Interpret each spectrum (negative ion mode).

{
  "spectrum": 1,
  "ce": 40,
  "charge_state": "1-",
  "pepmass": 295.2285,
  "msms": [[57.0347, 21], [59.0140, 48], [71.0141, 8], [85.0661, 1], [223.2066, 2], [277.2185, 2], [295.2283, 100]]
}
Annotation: Composition C18H31O3-; not identified further. RT = 14.1 min.
Assigned peaks: 57.0347 = C3H5O-; 59.0140 = C2H3O2-; 71.0141 = C3H3O2-; 223.2066 = C15H27O- (C3H4O2 lost); 277.2185 = C18H29O2- (H2O lost); 295.2283 = precursor

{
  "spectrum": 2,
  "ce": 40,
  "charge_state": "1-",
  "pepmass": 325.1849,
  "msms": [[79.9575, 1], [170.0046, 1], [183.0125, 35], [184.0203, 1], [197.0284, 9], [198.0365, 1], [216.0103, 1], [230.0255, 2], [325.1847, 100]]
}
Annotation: Composition C18H29O3S-; not identified further. Likely class: Benzene and substituted derivatives. RT = 14.2 min.
Assigned peaks: 183.0125 = C8H7O3S-; 197.0284 = C9H9O3S-; 325.1847 = precursor

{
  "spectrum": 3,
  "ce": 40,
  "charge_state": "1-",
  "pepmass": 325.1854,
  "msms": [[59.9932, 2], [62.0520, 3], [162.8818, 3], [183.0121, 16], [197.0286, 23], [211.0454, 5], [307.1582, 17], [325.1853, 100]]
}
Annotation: C18H29O3S-; most likely C18H30O3S as [M-H]-. No structure assigned. Likely class: Benzene and substituted derivatives. RT = 14.1 min.
Assigned peaks: 183.0121 = C8H7O3S-; 197.0286 = C9H9O3S-; 325.1853 = precursor
Structure candidates for C18H30O3S [M-H]-, most likely first: 4-dodecan-3-ylbenzenesulfonic acid, CCCCCCCCCC(CC)c1ccc(S(=O)(=O)O)cc1, p=0.07; 4-dodecan-4-ylbenzenesulfonic acid, CCCCCCCCC(CCC)c1ccc(S(=O)(=O)O)cc1, p=0.03; not listed, p=0.90

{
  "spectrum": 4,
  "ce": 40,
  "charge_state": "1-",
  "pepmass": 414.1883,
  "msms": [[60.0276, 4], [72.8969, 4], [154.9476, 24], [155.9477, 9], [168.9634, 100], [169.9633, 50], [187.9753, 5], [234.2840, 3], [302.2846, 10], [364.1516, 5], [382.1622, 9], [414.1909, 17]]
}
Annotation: Unassigned. RT = 14.2 min

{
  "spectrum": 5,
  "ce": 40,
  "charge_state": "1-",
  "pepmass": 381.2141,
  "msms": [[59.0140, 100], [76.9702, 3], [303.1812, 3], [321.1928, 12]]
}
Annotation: Level 4: C17H33O9-. RT = 14.1 min.
Assigned peaks: 59.0140 = C2H3O2-; 321.1928 = C15H29O7- (C2H4O2 lost)

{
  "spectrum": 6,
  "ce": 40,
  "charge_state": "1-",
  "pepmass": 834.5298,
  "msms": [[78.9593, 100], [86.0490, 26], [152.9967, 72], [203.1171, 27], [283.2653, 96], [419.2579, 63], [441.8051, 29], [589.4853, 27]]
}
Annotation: C46H77NO10P-; most likely C46H78NO10P as [M-H]-. No structure assigned. Likely class: Glycerophospholipids. RT = 14.1 min.
Assigned peaks: 78.9593 = O3P-; 152.9967 = C3H6O5P-; 283.2653 = C18H35O2-; 419.2579 = C21H40O6P-; 589.4853 = C37H65O5-

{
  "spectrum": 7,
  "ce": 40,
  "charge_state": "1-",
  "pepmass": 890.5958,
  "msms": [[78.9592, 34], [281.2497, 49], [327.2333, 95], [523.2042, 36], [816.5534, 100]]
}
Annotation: Fragments are those of a phosphatidylcholine. Mass fits PC 18:1_22:6, C48H82NO8P, as [M+CH3COO]-. RT = 14.2 min.
Assigned peaks: 78.9592 = O3P-; 281.2497 = C18H33O2-; 327.2333 = C22H31O2-

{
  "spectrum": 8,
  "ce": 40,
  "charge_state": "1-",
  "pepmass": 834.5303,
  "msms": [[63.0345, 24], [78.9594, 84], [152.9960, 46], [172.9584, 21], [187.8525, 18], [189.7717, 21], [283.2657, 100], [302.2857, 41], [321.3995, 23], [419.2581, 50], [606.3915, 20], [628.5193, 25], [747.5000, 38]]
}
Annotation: C46H77NO10P-; most likely C46H78NO10P as [M-H]-. No structure assigned. Likely class: Glycerophospholipids. RT = 14.1 min.
Assigned peaks: 78.9594 = O3P-; 152.9960 = C3H6O5P-; 283.2657 = C18H35O2-; 302.2857 = C21H36N-; 419.2581 = C21H40O6P-; 628.5193 = C36H70NO7-; 747.5000 = C43H72O8P- (C3H5NO2 lost)

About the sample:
Sample origin: Mus musculus
Instrument: Thermo Q Exactive HF hybrid Orbitrap
Preparation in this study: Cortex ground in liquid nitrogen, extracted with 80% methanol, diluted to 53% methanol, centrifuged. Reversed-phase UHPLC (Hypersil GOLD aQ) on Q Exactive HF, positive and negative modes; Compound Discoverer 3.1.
Material: anterior cingulate cortex
Strain: FVB129 (wild-type control for FMR1)
Genotype: wild type
Run details: sample source: Anterior Cingulate Cortex; treatment: WT
Data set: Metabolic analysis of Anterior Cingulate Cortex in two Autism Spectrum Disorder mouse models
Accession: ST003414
